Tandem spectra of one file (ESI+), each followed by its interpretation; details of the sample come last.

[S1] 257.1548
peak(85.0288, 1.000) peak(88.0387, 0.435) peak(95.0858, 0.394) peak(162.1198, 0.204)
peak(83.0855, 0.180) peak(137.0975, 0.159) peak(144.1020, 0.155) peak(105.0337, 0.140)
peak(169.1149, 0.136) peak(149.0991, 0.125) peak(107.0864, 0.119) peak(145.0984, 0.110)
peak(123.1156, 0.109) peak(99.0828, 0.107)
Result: Composition C17H21O2+; not identified further. (p = 0.91). Elutes at 3.3 min.
Candidates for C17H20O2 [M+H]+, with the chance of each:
- Bisphenol C, Cc1cc(C(C)(C)c2ccc(O)c(C)c2)ccc1O 0.30
- other 0.70
Annotated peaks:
- m/z 83.0855 C6H11+ loss of C11H10O2
- m/z 85.0288 C4H5O2+ loss of C13H16
- m/z 95.0858 C7H11+ loss of C10H10O2
- m/z 105.0337 C7H5O+ loss of C10H16O
- m/z 107.0864 C8H11+ loss of C9H10O2
- m/z 137.0975 C9H13O+ loss of C8H8O

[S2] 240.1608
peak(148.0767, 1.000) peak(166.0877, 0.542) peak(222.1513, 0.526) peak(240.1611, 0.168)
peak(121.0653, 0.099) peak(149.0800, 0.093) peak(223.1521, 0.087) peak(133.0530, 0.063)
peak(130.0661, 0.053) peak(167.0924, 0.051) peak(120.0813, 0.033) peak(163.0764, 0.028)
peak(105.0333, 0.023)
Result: C13H21NO3, seen as [M+H]+. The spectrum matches Salbutamol, CC(C)(C)NCC(O)c1ccc(O)c(CO)c1 (MSI level 2). Regioisomers cannot be ruled out by MS2. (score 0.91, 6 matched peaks). Elutes at 2.4 min.
Annotated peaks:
- m/z 121.0653 C8H9O+ loss of C5H13NO2
- m/z 130.0661 C9H8N+ loss of C4H14O3
- m/z 166.0877 C9H12NO2+ loss of C4H10O
- m/z 240.1611 precursor

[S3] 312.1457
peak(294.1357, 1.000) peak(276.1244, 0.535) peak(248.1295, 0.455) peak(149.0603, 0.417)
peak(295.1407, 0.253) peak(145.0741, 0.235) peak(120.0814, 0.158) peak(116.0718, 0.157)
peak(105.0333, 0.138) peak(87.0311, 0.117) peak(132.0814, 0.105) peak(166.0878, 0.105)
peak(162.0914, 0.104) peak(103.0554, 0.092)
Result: Ion C15H22NO6+, likely [M+H]+ of C15H21NO6; structure open. (p = 0.96). Elutes at 2.6 min.
Annotated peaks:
- m/z 103.0554 C8H7+
- m/z 105.0333 C7H5O+
- m/z 116.0718 C5H10NO2+ loss of C10H12O4
- m/z 120.0814 C8H10N+ loss of C7H12O6
- m/z 132.0814 C9H10N+ loss of C6H12O6
- m/z 149.0603 C9H9O2+ loss of C6H13NO4
- m/z 162.0914 C10H12NO+ loss of C5H10O5
- m/z 166.0878 C9H12NO2+ loss of C6H10O4
- m/z 248.1295 C14H18NO3+ loss of CH2O2 + H2O
- m/z 276.1244 C15H18NO4+ loss of 2 H2O
- m/z 294.1357 C15H20NO5+ loss of H2O

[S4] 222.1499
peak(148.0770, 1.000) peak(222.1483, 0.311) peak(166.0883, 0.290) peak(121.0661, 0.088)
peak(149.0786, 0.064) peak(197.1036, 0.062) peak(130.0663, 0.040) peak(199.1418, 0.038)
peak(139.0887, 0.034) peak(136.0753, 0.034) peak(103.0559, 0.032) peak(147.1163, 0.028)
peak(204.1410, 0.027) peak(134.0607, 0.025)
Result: Composition C13H20NO2+; not identified further. (p = 1.00). Elutes at 2.5 min.
Annotated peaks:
- m/z 121.0661 C8H9O+ loss of C5H11NO
- m/z 148.0770 C9H10NO+ loss of C4H10O
- m/z 222.1483 precursor

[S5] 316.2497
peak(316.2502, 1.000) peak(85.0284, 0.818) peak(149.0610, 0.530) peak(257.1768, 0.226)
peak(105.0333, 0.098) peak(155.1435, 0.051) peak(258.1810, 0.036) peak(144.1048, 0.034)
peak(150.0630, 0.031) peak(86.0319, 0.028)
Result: Composition C17H34NO4+; not identified further. (p = 1.00). Elutes at 3.6 min.
Annotated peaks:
- m/z 85.0284 C4H5O2+
- m/z 105.0333 C7H5O+
- m/z 149.0610 C9H9O2+ loss of C8H25NO2
- m/z 155.1435 C10H19O+ loss of C7H15NO3
- m/z 257.1768 C14H25O4+ loss of C3H9N
- m/z 316.2502 precursor

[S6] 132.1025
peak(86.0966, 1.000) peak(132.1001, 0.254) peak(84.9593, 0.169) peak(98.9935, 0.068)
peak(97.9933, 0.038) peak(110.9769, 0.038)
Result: Ion C6H14NO2+, likely [M+H]+ of C6H13NO2; structure open. (p = 0.94). Elutes at 2.0 min.
Candidates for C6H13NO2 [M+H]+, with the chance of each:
- Isoleucine, CCC(C)C(N)C(=O)O 0.30
- Leucine, CC(C)CC(N)C(=O)O 0.05
- other 0.65
Annotated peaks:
- m/z 86.0966 C5H12N+ loss of CH2O2

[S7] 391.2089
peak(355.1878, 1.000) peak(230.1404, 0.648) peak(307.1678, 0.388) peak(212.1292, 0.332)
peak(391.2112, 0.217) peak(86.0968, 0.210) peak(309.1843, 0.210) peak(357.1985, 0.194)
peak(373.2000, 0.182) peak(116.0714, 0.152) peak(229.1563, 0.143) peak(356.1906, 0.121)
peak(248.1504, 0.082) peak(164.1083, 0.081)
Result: Ion C17H31N2O8+, likely [M+H]+ of C17H30N2O8; structure open. (p = 0.90). Elutes at 2.6 min.
Candidates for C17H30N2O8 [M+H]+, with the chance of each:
- CC(C)CC(NCC(=O)C(O)C(O)C(O)CO)C(=O)N1CCCC1C(=O)O (in silico) 0.17
- CCC(C)C(NCC(=O)C(O)C(O)C(O)CO)C(=O)N1CCCC1C(=O)O (in silico) 0.03
- other 0.80
Annotated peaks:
- m/z 86.0968 C5H12N+
- m/z 116.0714 C5H10NO2+
- m/z 164.1083 C10H14NO+
- m/z 212.1292 C11H18NO3+ loss of C6H13NO5
- m/z 229.1563 C11H21N2O3+ loss of C6H10O5
- m/z 230.1404 C11H20NO4+ loss of C6H11NO4
- m/z 248.1504 C11H22NO5+ loss of C6H9NO3
- m/z 307.1678 C16H23N2O4+ loss of CH8O4
- m/z 355.1878 C17H27N2O6+ loss of 2 H2O
- m/z 373.2000 C17H29N2O7+ loss of H2O
- m/z 391.2112 precursor

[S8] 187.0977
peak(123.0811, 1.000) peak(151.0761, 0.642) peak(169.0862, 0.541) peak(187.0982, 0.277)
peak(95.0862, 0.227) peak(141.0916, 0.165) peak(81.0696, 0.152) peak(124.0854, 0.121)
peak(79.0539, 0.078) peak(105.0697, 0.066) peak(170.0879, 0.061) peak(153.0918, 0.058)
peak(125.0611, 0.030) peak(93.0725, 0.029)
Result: Ion C9H15O4+, likely [M+H]+ of C9H14O4; structure open. (p = 0.96). Elutes at 2.8 min.
Candidates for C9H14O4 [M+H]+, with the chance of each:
- 3-(7-oxooxepan-2-yl)propanoic acid, O=C(O)CCC1CCCCC(=O)O1 0.06
- other 0.94
Annotated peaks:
- m/z 79.0539 C6H7+ loss of C3H8O4
- m/z 81.0696 C6H9+ loss of C3H6O4
- m/z 95.0862 C7H11+ loss of C2H4O4
- m/z 105.0697 C8H9+ loss of CH6O4
- m/z 123.0811 C8H11O+ loss of CH2O2 + H2O
- m/z 141.0916 C8H13O2+ loss of CH2O2
- m/z 151.0761 C9H11O2+ loss of 2 H2O
- m/z 169.0862 C9H13O3+ loss of H2O
- m/z 187.0982 precursor

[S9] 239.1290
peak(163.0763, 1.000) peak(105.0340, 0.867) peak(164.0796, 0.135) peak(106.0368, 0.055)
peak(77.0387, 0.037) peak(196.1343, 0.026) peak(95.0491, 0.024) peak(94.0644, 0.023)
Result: Ion C13H19O4+, likely [M+H]+ of C13H18O4; structure open. (p = 0.99). Elutes at 3.5 min.
Candidates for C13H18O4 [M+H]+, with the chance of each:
- 1-(2-hydroxypropoxy)propan-2-yl benzoate, CC(O)COCC(C)OC(=O)c1ccccc1 0.30
- 3-(3-hydroxypropoxy)propyl benzoate, O=C(OCCCOCCCO)c1ccccc1 0.12
- 2-(2-hydroxypropoxy)propyl benzoate, CC(O)COC(C)COC(=O)c1ccccc1 0.06
- 1-(1-hydroxypropan-2-yloxy)propan-2-yl benzoate, CC(CO)OCC(C)OC(=O)c1ccccc1 0.06
- 2-(1-hydroxypropan-2-yloxy)propyl benzoate, CC(CO)OC(C)COC(=O)c1ccccc1 0.03
- other 0.43
Annotated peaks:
- m/z 105.0340 C7H5O+ loss of C6H14O3
- m/z 163.0763 C10H11O2+ loss of C3H8O2

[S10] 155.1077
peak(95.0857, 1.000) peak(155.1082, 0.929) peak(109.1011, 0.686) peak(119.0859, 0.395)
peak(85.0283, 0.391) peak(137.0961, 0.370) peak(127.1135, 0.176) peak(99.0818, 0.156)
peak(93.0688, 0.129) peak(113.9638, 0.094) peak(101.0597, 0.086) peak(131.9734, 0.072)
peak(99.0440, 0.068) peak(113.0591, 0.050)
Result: Composition C9H15O2+; not identified further. (p = 1.00). Elutes at 3.3 min.
Annotated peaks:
- m/z 85.0283 C4H5O2+ loss of C5H10
- m/z 95.0857 C7H11+ loss of C2H4O2
- m/z 99.0440 C5H7O2+ loss of C4H8
- m/z 99.0818 C6H11O+ loss of C3H4O
- m/z 101.0597 C5H9O2+ loss of C4H6
- m/z 109.1011 C8H13+ loss of CH2O2
- m/z 119.0859 C9H11+ loss of 2 H2O
- m/z 137.0961 C9H13O+ loss of H2O
- m/z 155.1082 precursor

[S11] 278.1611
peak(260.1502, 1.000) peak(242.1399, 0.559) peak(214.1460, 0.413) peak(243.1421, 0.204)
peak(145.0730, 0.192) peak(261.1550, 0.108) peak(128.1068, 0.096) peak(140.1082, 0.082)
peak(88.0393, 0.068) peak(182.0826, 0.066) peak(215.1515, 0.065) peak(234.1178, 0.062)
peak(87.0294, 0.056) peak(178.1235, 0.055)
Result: Ion C12H24NO6+, likely [M+H]+ of C12H23NO6; structure open. (p = 0.95). Elutes at 1.7 min.
Annotated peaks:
- m/z 88.0393 C3H6NO2+ loss of C9H18O4
- m/z 128.1068 C7H14NO+ loss of C5H10O5
- m/z 140.1082 C8H14NO+ loss of C4H10O5
- m/z 178.1235 C11H16NO+ loss of CH8O5
- m/z 182.0826 C9H12NO3+ loss of C3H12O3
- m/z 242.1399 C12H20NO4+ loss of 2 H2O
- m/z 260.1502 C12H22NO5+ loss of H2O

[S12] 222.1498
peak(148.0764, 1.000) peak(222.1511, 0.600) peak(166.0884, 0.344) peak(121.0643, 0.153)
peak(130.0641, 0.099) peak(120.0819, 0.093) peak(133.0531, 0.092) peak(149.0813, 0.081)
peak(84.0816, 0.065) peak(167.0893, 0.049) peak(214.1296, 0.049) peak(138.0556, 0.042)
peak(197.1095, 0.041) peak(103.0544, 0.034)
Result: Composition C13H20NO2+; not identified further. (p = 0.98). Elutes at 2.5 min.
Annotated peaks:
- m/z 84.0816 C5H10N+ loss of C8H10O2
- m/z 120.0819 C8H10N+ loss of C5H10O2
- m/z 138.0556 C7H8NO2+ loss of C6H12
- m/z 148.0764 C9H10NO+ loss of C4H10O
- m/z 222.1511 precursor

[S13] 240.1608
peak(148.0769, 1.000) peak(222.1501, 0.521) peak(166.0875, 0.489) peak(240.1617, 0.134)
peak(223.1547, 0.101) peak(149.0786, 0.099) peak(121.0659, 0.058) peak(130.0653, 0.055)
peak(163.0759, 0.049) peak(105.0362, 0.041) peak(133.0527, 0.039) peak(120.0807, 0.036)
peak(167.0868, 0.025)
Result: Level 2: Salbutamol | C13H21NO3 | [M+H]+ | c1cc(O)c(CO)cc1C(O)CNC(C)(C)C. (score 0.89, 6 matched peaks). Elutes at 2.4 min.
Annotated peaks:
- m/z 121.0659 C8H9O+ loss of C5H13NO2
- m/z 130.0653 C9H8N+ loss of C4H14O3
- m/z 166.0875 C9H12NO2+ loss of C4H10O
- m/z 222.1501 C13H20NO2+ loss of H2O
- m/z 240.1617 precursor

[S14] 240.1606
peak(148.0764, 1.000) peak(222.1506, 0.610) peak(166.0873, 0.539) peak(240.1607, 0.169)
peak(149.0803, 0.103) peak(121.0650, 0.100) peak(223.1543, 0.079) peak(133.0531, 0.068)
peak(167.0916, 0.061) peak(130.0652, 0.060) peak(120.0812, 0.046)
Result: [M+H]+ of Salbutamol (C13H21NO3); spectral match. CC(C)(C)NCC(O)c1ccc(O)c(CO)c1. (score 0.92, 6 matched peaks). Elutes at 2.5 min.
Annotated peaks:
- m/z 121.0650 C8H9O+ loss of C5H13NO2
- m/z 130.0652 C9H8N+ loss of C4H14O3
- m/z 166.0873 C9H12NO2+ loss of C4H10O
- m/z 222.1506 C13H20NO2+ loss of H2O
- m/z 240.1607 precursor

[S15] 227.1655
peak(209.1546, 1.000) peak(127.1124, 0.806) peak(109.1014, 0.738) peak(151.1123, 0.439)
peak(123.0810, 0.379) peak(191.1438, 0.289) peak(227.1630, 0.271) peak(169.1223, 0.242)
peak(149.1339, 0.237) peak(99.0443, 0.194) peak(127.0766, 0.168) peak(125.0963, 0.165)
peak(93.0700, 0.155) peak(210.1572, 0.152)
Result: Composition C13H23O3+; not identified further. (p = 1.00). Elutes at 3.0 min.
Annotated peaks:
- m/z 93.0700 C7H9+ loss of C6H14O3
- m/z 99.0443 C5H7O2+ loss of C8H16O
- m/z 109.1014 C8H13+ loss of C5H10O3
- m/z 123.0810 C8H11O+ loss of C5H12O2
- m/z 125.0963 C8H13O+ loss of C5H10O2
- m/z 127.0766 C7H11O2+ loss of C6H12O
- m/z 127.1124 C8H15O+ loss of C5H8O2
- m/z 149.1339 C11H17+ loss of C2H6O3
- m/z 151.1123 C10H15O+ loss of C3H8O2
- m/z 169.1223 C10H17O2+ loss of C3H6O
- m/z 191.1438 C13H19O+ loss of 2 H2O
- m/z 209.1546 C13H21O2+ loss of H2O
- m/z 227.1630 precursor

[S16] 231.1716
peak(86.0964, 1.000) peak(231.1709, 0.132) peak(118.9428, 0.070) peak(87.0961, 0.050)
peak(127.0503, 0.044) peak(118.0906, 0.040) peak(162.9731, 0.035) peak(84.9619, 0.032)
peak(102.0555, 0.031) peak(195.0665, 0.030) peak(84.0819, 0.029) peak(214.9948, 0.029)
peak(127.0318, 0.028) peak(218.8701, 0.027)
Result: Ion C11H23N2O3+, likely [M+H]+ of C11H22N2O3; structure open. (p = 0.93). Elutes at 2.4 min.
Annotated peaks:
- m/z 86.0964 C5H12N+ loss of C6H11NO3
- m/z 127.0503 C5H7N2O2+ loss of C6H16O
- m/z 231.1709 precursor

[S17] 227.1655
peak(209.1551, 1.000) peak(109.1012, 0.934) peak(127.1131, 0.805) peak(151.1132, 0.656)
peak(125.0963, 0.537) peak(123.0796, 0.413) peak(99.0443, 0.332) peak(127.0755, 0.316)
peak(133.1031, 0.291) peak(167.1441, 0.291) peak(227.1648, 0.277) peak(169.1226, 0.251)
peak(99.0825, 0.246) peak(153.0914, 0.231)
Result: Composition C13H23O3+; not identified further. (p = 1.00). Elutes at 2.9 min.
Annotated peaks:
- m/z 99.0443 C5H7O2+ loss of C8H16O
- m/z 109.1012 C8H13+ loss of C5H10O3
- m/z 125.0963 C8H13O+ loss of C5H10O2
- m/z 127.0755 C7H11O2+ loss of C6H12O
- m/z 127.1131 C8H15O+ loss of C5H8O2
- m/z 151.1132 C10H15O+ loss of C3H8O2
- m/z 153.0914 C9H13O2+ loss of C4H10O
- m/z 167.1441 C11H19O+ loss of C2H4O2
- m/z 169.1226 C10H17O2+ loss of C3H6O
- m/z 209.1551 C13H21O2+ loss of H2O
- m/z 227.1648 precursor

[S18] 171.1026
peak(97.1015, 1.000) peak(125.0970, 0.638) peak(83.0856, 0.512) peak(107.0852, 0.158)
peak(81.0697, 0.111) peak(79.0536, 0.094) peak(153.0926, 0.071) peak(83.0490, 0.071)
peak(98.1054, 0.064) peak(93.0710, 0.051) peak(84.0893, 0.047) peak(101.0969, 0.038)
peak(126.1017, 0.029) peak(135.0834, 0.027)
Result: Composition C9H15O3+; not identified further. (p = 1.00). Elutes at 3.0 min.
Annotated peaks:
- m/z 81.0697 C6H9+ loss of C3H6O3
- m/z 83.0490 C5H7O+ loss of C4H8O2
- m/z 83.0856 C6H11+ loss of C3H4O3
- m/z 93.0710 C7H9+ loss of C2H6O3
- m/z 97.1015 C7H13+ loss of C2H2O3
- m/z 107.0852 C8H11+ loss of CH2O2 + H2O
- m/z 125.0970 C8H13O+ loss of CH2O2
- m/z 153.0926 C9H13O2+ loss of H2O

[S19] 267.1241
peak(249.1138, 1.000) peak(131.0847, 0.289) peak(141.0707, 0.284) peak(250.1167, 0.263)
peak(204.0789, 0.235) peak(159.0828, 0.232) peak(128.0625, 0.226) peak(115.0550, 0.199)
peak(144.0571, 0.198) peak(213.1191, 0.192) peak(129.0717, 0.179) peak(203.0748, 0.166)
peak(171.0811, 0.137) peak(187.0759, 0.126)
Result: Composition C14H19O5+; not identified further. (p = 0.98). Elutes at 2.8 min.
Annotated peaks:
- m/z 115.0550 C9H7+ loss of C5H12O5
- m/z 128.0625 C10H8+•
- m/z 141.0707 C11H9+ loss of C3H10O5
- m/z 144.0571 C10H8O+•
- m/z 171.0811 C12H11O+ loss of C2H8O4
- m/z 187.0759 C12H11O2+ loss of C2H8O3
- m/z 204.0789 C12H12O3+•
- m/z 249.1138 C14H17O4+ loss of H2O

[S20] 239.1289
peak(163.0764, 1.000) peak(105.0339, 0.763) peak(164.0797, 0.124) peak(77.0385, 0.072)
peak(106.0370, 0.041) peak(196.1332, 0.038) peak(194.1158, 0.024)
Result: Ion C13H19O4+, likely [M+H]+ of C13H18O4; structure open. Likely class: Benzene and substituted derivatives. (p = 0.99). Elutes at 3.5 min.
Candidates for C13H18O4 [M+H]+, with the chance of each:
- 1-(2-hydroxypropoxy)propan-2-yl benzoate, CC(O)COCC(C)OC(=O)c1ccccc1 0.30
- 3-(3-hydroxypropoxy)propyl benzoate, O=C(OCCCOCCCO)c1ccccc1 0.12
- 2-(2-hydroxypropoxy)propyl benzoate, CC(O)COC(C)COC(=O)c1ccccc1 0.06
- 1-(1-hydroxypropan-2-yloxy)propan-2-yl benzoate, CC(CO)OCC(C)OC(=O)c1ccccc1 0.06
- 2-(1-hydroxypropan-2-yloxy)propyl benzoate, CC(CO)OC(C)COC(=O)c1ccccc1 0.03
- other 0.43
Annotated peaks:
- m/z 77.0385 C6H5+ loss of C7H14O4
- m/z 105.0339 C7H5O+ loss of C6H14O3
- m/z 163.0764 C10H11O2+ loss of C3H8O2

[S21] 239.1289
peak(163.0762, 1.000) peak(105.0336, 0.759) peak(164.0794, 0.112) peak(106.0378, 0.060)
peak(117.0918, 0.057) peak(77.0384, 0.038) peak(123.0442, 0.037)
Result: Ion C13H19O4+, likely [M+H]+ of C13H18O4; structure open. (p = 0.96). Elutes at 3.5 min.
Annotated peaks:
- m/z 105.0336 C7H5O+ loss of C6H14O3
- m/z 117.0918 C6H13O2+ loss of C7H6O2
- m/z 163.0762 C10H11O2+ loss of C3H8O2

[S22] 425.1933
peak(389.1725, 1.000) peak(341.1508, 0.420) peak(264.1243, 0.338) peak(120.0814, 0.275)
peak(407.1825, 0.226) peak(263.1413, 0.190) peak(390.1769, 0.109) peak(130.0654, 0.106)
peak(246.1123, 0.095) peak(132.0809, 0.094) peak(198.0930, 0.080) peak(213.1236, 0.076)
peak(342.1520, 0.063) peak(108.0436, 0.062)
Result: Ion C20H29N2O8+, likely [M+H]+ of C20H28N2O8; structure open. (p = 0.97). Elutes at 2.7 min.
Candidates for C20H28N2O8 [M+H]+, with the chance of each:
- O=C(CNC(Cc1ccccc1)C(=O)N1CCCC1C(=O)O)C(O)C(O)C(O)CO (in silico) 0.11
- O=C(O)C1CCCN1C(=O)C(Cc1ccccc1)NCC1(O)OC(CO)C(O)C1O (in silico) 0.04
- other 0.85
Annotated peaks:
- m/z 120.0814 C8H10N+
- m/z 130.0654 C9H8N+
- m/z 132.0809 C9H10N+
- m/z 198.0930 C13H12NO+
- m/z 213.1236 C10H17N2O3+
- m/z 246.1123 C14H16NO3+ loss of C6H13NO5
- m/z 263.1413 C14H19N2O3+ loss of C6H10O5
- m/z 264.1243 C14H18NO4+ loss of C6H11NO4
- m/z 341.1508 C19H21N2O4+ loss of CH8O4
- m/z 389.1725 C20H25N2O6+ loss of 2 H2O
- m/z 407.1825 C20H27N2O7+ loss of H2O

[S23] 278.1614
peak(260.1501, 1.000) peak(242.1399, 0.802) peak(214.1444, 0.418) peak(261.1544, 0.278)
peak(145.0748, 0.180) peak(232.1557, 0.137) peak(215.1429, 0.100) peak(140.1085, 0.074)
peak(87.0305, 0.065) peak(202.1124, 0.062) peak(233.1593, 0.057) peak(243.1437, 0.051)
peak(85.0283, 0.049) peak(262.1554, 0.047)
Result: Ion C12H24NO6+, likely [M+H]+ of C12H23NO6; structure open. (p = 0.96). Elutes at 1.7 min.
Annotated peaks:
- m/z 85.0283 C4H5O2+ loss of C8H19NO4
- m/z 140.1085 C8H14NO+ loss of C4H10O5
- m/z 214.1444 C11H20NO3+ loss of CH2O2 + H2O
- m/z 232.1557 C11H22NO4+ loss of CH2O2
- m/z 242.1399 C12H20NO4+ loss of 2 H2O
- m/z 260.1501 C12H22NO5+ loss of H2O

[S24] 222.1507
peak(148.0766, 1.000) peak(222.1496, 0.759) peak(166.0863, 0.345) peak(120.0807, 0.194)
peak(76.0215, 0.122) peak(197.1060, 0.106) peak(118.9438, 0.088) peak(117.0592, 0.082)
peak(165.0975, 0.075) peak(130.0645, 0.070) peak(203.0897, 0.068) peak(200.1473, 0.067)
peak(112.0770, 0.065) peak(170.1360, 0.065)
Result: Composition C13H20NO2+; not identified further. (p = 0.93). Elutes at 2.5 min.
Annotated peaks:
- m/z 112.0770 C6H10NO+ loss of C7H10O
- m/z 120.0807 C8H10N+ loss of C5H10O2
- m/z 148.0766 C9H10NO+ loss of C4H10O
- m/z 166.0863 C9H12NO2+ loss of C4H8
- m/z 222.1496 precursor

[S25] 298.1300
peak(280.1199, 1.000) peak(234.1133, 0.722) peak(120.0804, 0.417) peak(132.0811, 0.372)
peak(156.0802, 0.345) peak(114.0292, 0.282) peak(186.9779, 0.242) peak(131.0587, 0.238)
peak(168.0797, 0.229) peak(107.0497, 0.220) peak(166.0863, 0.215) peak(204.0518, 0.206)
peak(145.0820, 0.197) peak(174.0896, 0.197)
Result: Composition C14H20NO6+; not identified further. (p = 0.90). Elutes at 1.7 min.
Annotated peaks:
- m/z 107.0497 C7H7O+ loss of C7H13NO5
- m/z 120.0804 C8H10N+ loss of C6H10O6
- m/z 132.0811 C9H10N+ loss of C5H10O6
- m/z 166.0863 C9H12NO2+ loss of C5H8O4
- m/z 168.0797 C9H12O3+•
- m/z 204.0518 C7H10NO6+ loss of C7H10
- m/z 234.1133 C13H16NO3+ loss of CH2O2 + H2O
- m/z 280.1199 C14H18NO5+ loss of H2O

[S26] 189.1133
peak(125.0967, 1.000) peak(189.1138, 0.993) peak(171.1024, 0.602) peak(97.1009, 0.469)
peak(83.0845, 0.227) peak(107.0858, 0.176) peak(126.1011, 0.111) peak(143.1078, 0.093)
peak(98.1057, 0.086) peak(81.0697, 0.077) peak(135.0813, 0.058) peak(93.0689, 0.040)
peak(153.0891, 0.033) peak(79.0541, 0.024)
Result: Putatively Azelaic acid (C9H16O4, [M+H]+): O=C(O)CCCCCCCC(=O)O Lipid shorthand: FA 9:1;O2. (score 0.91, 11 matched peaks). Elutes at 3.0 min.
Annotated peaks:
- m/z 97.1009 C7H13+ loss of C2H4O4
- m/z 107.0858 C8H11+ loss of CH6O4
- m/z 125.0967 C8H13O+ loss of CH2O2 + H2O
- m/z 135.0813 C9H11O+ loss of 3 H2O
- m/z 143.1078 C8H15O2+ loss of CH2O2
- m/z 171.1024 C9H15O3+ loss of H2O
- m/z 189.1138 precursor

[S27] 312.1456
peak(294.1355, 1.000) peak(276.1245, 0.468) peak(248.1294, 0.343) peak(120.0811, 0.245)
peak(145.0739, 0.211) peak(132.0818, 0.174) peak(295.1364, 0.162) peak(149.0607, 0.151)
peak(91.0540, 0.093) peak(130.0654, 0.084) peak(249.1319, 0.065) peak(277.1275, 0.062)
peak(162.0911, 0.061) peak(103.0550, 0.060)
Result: Ion C15H22NO6+, likely [M+H]+ of C15H21NO6; structure open. (p = 0.99). Elutes at 2.6 min.
Candidates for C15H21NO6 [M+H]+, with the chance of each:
- CC1OC(O)(CNC(Cc2ccccc2)C(=O)O)C(O)C1O (in silico) 0.13
- other 0.87
Annotated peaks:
- m/z 91.0540 C7H7+
- m/z 103.0550 C8H7+
- m/z 120.0811 C8H10N+ loss of C7H12O6
- m/z 130.0654 C9H8N+ loss of C6H14O6
- m/z 132.0818 C9H10N+ loss of C6H12O6
- m/z 149.0607 C9H9O2+ loss of C6H13NO4
- m/z 162.0911 C10H12NO+ loss of C5H10O5
- m/z 248.1294 C14H18NO3+ loss of CH2O2 + H2O
- m/z 276.1245 C15H18NO4+ loss of 2 H2O
- m/z 294.1355 C15H20NO5+ loss of H2O

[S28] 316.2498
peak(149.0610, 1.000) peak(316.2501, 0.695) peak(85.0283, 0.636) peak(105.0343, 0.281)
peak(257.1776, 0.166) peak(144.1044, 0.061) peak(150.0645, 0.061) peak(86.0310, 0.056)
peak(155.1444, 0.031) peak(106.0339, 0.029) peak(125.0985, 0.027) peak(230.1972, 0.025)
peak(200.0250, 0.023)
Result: Composition C17H34NO4+; not identified further. (p = 1.00). Elutes at 3.6 min.
Annotated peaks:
- m/z 85.0283 C4H5O2+
- m/z 105.0343 C7H5O+
- m/z 149.0610 C9H9O2+ loss of C8H25NO2
- m/z 316.2501 precursor

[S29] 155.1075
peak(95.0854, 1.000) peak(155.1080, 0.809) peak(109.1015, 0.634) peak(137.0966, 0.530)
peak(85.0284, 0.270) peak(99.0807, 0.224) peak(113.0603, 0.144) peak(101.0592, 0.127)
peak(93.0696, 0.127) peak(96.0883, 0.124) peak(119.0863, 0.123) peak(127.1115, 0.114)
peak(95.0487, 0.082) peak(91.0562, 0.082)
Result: Composition C9H15O2+; not identified further. (p = 1.00). Elutes at 3.2 min.
Annotated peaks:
- m/z 85.0284 C4H5O2+ loss of C5H10
- m/z 93.0696 C7H9+ loss of C2H6O2
- m/z 95.0487 C6H7O+ loss of C3H8O
- m/z 95.0854 C7H11+ loss of C2H4O2
- m/z 99.0807 C6H11O+ loss of C3H4O
- m/z 101.0592 C5H9O2+ loss of C4H6
- m/z 109.1015 C8H13+ loss of CH2O2
- m/z 113.0603 C6H9O2+ loss of C3H6
- m/z 119.0863 C9H11+ loss of 2 H2O
- m/z 127.1115 C8H15O+ loss of CO
- m/z 137.0966 C9H13O+ loss of H2O
- m/z 155.1080 precursor

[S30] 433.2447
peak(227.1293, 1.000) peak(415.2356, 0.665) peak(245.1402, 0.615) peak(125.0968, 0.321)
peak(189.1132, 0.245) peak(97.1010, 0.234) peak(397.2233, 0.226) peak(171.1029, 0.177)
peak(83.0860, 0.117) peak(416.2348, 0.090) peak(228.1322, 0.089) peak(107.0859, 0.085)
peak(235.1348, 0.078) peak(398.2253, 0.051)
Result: Tentative composition C21H37O9+. Elutes at 3.6 min.
Annotated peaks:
- m/z 83.0860 C6H11+
- m/z 97.1010 C7H13+
- m/z 107.0859 C8H11+
- m/z 125.0968 C8H13O+
- m/z 171.1029 C9H15O3+
- m/z 189.1132 C9H17O4+
- m/z 227.1293 C12H19O4+
- m/z 235.1348 C14H19O3+ loss of C7H18O6
- m/z 245.1402 C12H21O5+ loss of C9H16O4
- m/z 397.2233 C21H33O7+ loss of 2 H2O
- m/z 415.2356 C21H35O8+ loss of H2O

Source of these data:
Organism: Homo sapiens
Mass spectrometer: maXis
Material: stool
Recent antibiotic use: <1 week
Extract: ethanol extraction
Title: CMI - UVA Fecal Metabolomics 10.11.2018
MassIVE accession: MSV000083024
